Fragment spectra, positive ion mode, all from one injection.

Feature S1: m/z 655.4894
    93.0702  4% [C7H9+]
    95.0500  4% [C6H7O+]
    109.0652  4% [C7H9O+]
    123.0812  6% [C8H11O+]
    135.1172  5% [C10H15+]
    140.1071  14% [C8H14NO+]
    141.0916  4% [C8H13O2+]
    158.1178  85% [C8H16NO2+]
    176.1285  36% [C8H18NO3+]
    310.2384  14% [C18H32NO3+]
    328.2486  100% [C18H34NO4+]
    617.4534  5%
Best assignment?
The ion is C36H67N2O8+. Observed at 8.9 min.

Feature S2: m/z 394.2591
    79.0550  62% [C6H7+]
    81.0705  65% [C6H9+]
    91.0547  59% [C7H7+]
    93.0705  94% [C7H9+]
    95.0861  64% [C7H11+]
    105.0702  70% [C8H9+]
    107.0859  60% [C8H11+]
    117.0702  63% [C9H9+]
    119.0859  82% [C9H11+]
    121.1015  52% [C9H13+]
    131.0856  83% [C10H11+]
    133.1013  61%
    173.1326  56% [C13H17+]
    299.1645  100% [C19H23O3+ (C3H13NO2 lost)]
    331.1905  56%
    345.1698  81%
    359.1851  92%
    377.1959  83%
Identity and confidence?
Likely formula C22H32O5 ([M+NH4]+, ion C22H36NO5+). Observed at 9.4 min.

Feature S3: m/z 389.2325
    79.0549  20% [C6H7+]
    81.0705  27% [C6H9+]
    91.0548  22% [C7H7+]
    93.0705  31% [C7H9+]
    95.0497  20% [C6H7O+]
    95.0862  21% [C7H11+]
    105.0705  22% [C8H9+]
    107.0860  26% [C8H11+]
    109.0653  23% [C7H9O+]
    119.0860  29% [C9H11+]
    131.0858  26% [C10H11+]
    145.1012  20%
    147.0807  18% [C10H11O+]
    149.0961  19% [C10H13O+]
    161.0960  21% [C11H13O+]
    311.1647  18%
    371.1850  19%
    389.2318  100% [C23H33O5+ (precursor)]
What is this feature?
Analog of Canrenoic acid (CC12CCC(=O)C=C1C=CC1C2CCC2(C)C1CCC2(O)CCC(=O)O); mass difference +30.0106, +CH2O. So [M+H]+ of C23H32O5. The link is tentative. Observed at 9.4 min.

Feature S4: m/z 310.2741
    79.0549  15% [C6H7+]
    81.0706  100% [C6H9+]
    86.0607  46% [C4H8NO+]
    93.0705  19% [C7H9+]
    95.0861  48% [C7H11+]
    105.0704  13% [C8H9+]
    107.0860  15% [C8H11+]
    109.1016  19% [C8H13+]
    121.1015  17% [C9H13+ (C10H23NO2 lost)]
    131.0858  13% [C10H11+ (C9H25NO2 lost)]
    133.1013  15%
    135.1170  15% [C10H15+ (C9H21NO2 lost)]
    145.1014  18%
    159.1171  25% [C12H15+ (C7H21NO2 lost)]
    177.0913  13%
    187.1483  16%
    233.1537  28%
    292.2635  52%
What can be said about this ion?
The ion is C19H36NO2+. Observed at 9.6 min.

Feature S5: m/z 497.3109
    79.0550  12% [C6H7+]
    81.0706  17% [C6H9+]
    83.0499  18% [C5H7O+]
    93.0705  22% [C7H9+]
    95.0499  23% [C6H7O+]
    95.0862  14% [C7H11+]
    105.0703  13% [C8H9+]
    107.0860  24% [C8H11+]
    109.0653  21% [C7H9O+]
    109.1017  100% [C8H13+]
    119.0859  17% [C9H11+]
    121.1017  16% [C9H13+]
    133.1014  15%
    135.0807  19% [C9H11O+]
    145.1009  14%
    155.0706  14% [C8H11O3+]
    159.1165  16% [C12H15+]
    193.1592  13% [C13H21O+]
Annotation?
The ion is C27H45O8+. Observed at 9.7 min.

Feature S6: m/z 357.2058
    81.0706  46% [C6H9+]
    91.0547  41% [C7H7+]
    93.0705  40% [C7H9+]
    95.0860  37% [C7H11+]
    105.0704  35% [C8H9+]
    107.0860  44% [C8H11+]
    109.0653  38% [C7H9O+]
    109.1016  31%
    117.0705  31% [C9H9+]
    119.0856  39% [C9H11+]
    131.0855  34% [C10H11+]
    133.1013  33%
    145.1016  34%
    147.0807  33% [C10H11O+]
    157.1015  33% [C12H13+]
    169.1012  34% [C13H13+ (C9H16O4 lost)]
    339.1963  48%
    357.2078  100% [C22H29O4+ (precursor)]
What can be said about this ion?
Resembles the [M+H]+ spectrum of Canrenoic acid (CC12CCC(=O)C=C1C=CC1C2CCC2(C)C1CCC2(O)CCC(=O)O, m/z 359.2217); the precursor differs by -H2. So [M+H]+ of C22H28O4. Treat the relationship as a lead only. Observed at 9.7 min.

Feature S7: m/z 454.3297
    79.0548  6% [C6H7+]
    81.0705  9% [C6H9+]
    86.0972  9% [C5H12N+]
    93.0705  10% [C7H9+]
    95.0862  9% [C7H11+]
    104.1075  100% [C5H14NO+]
    105.0703  7% [C8H9+]
    107.0861  7% [C8H11+]
    109.0652  7% [C7H9O+]
    119.0860  8% [C9H11+]
    121.1016  8% [C9H13+]
    125.0000  6% [C2H6O4P+]
    131.0861  7% [C10H11+]
    133.1013  7%
    145.1017  8%
    157.1013  6% [C12H13+]
    184.0738  15% [C5H15NO4P+]
    454.3354  14% [C22H49NO6P+ (precursor)]
What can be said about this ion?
Likely formula C22H48NO6P ([M+H]+, ion C22H49NO6P+). Observed at 9.8 min.

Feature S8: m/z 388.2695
    81.0706  18% [C6H9+]
    83.0862  8% [C6H11+]
    93.0703  10% [C7H9+]
    95.0861  15% [C7H11+]
    107.0860  13% [C8H11+]
    109.0653  8% [C7H9O+]
    109.1015  7% [C8H13+]
    113.0602  15% [C6H9O2+]
    121.1015  12% [C9H13+]
    133.1015  7%
    163.1483  34% [C12H19+]
    173.1326  10% [C13H17+]
    181.1590  11% [C12H21O+]
    275.2007  9% [C18H27O2+ (C2H11NO4 lost)]
    293.2118  31% [C18H29O3+ (C2H9NO3 lost)]
    303.1956  7%
    321.2065  51% [C19H29O4+ (CH9NO2 lost)]
    339.2173  100% [C19H31O5+ (CH7NO lost)]
Annotation?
Likely formula C20H34O6 ([M+NH4]+, ion C20H38NO6+). Observed at 9.9 min.

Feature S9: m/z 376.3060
    79.0549  12% [C6H7+]
    81.0706  24% [C6H9+]
    93.0705  22% [C7H9+]
    95.0860  17% [C7H11+]
    97.1017  19% [C7H13+]
    107.0860  18% [C8H11+]
    109.1016  70% [C8H13+]
    119.0859  15% [C9H11+]
    121.1016  12% [C9H13+]
    125.0964  27% [C8H13O+]
    135.1169  15% [C10H15+]
    155.1068  72% [C9H15O2+]
    173.1175  100% [C9H17O3+]
    187.1331  71% [C10H19O3+ (C10H23NO2 lost)]
    203.1278  27% [C10H19O4+ (C10H23NO lost)]
    277.2164  42% [C18H29O2+ (C2H13NO3 lost)]
    309.2425  14%
    323.2597  11% [C20H35O3+ (2 H2O + NH3 lost)]
What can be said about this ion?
Likely formula C20H38O5 ([M+NH4]+, ion C20H42NO5+). Observed at 10.0 min.

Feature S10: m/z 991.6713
    86.0970  16% [C5H12N+]
    104.1075  89% [C5H14NO+]
    125.0001  6% [C2H6O4P+]
    184.0735  100% [C5H15NO4P+]
    478.3296  14% [C28H46O6+•]
    496.3401  77%
Annotation?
The ion is C48H101N2O14P2+. Observed at 10.3 min.

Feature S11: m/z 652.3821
    86.0970  14% [C5H12N+]
    125.0000  6% [C2H6O4P+]
    184.0734  100% [C5H15NO4P+]
    652.3827  13% [C31H59NO11P+ (precursor)]
Identity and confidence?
Best ion formula, uncertain: C31H59NO11P+. Observed at 10.3 min.

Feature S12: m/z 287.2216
    81.0706  65% [C6H9+]
    93.0705  49% [C7H9+ (C9H22O4 lost)]
    95.0861  100% [C7H11+ (C9H20O4 lost)]
    107.0859  55% [C8H11+ (C8H20O4 lost)]
    109.1017  61% [C8H13+ (C8H18O4 lost)]
    119.0858  51% [C9H11+ (C7H20O4 lost)]
    121.1015  79% [C9H13+ (C7H18O4 lost)]
    135.1169  60% [C10H15+ (C6H16O4 lost)]
    157.1017  45% [C12H13+ (C4H18O4 lost)]
    159.1172  46%
    171.1172  56% [C13H15+ (C3H16O4 lost)]
    191.1797  59% [C14H23+ (C2H8O4 lost)]
    209.1901  45% [C14H25O+ (C2H6O3 lost)]
    227.1430  44%
    252.2042  60%
    255.1742  45%
    270.2141  54%
    287.2242  49% [C16H31O4+ (precursor)]
Identity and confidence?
Likely formula C16H30O4 ([M+H]+, ion C16H31O4+). Observed at 10.5 min.

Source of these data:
Source given for the study: environmental samples
MS platform: Q Exactive
Preparation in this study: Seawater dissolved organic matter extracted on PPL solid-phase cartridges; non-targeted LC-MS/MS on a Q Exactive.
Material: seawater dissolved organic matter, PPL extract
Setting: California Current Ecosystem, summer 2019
Extract: PPL solid-phase extraction
Title: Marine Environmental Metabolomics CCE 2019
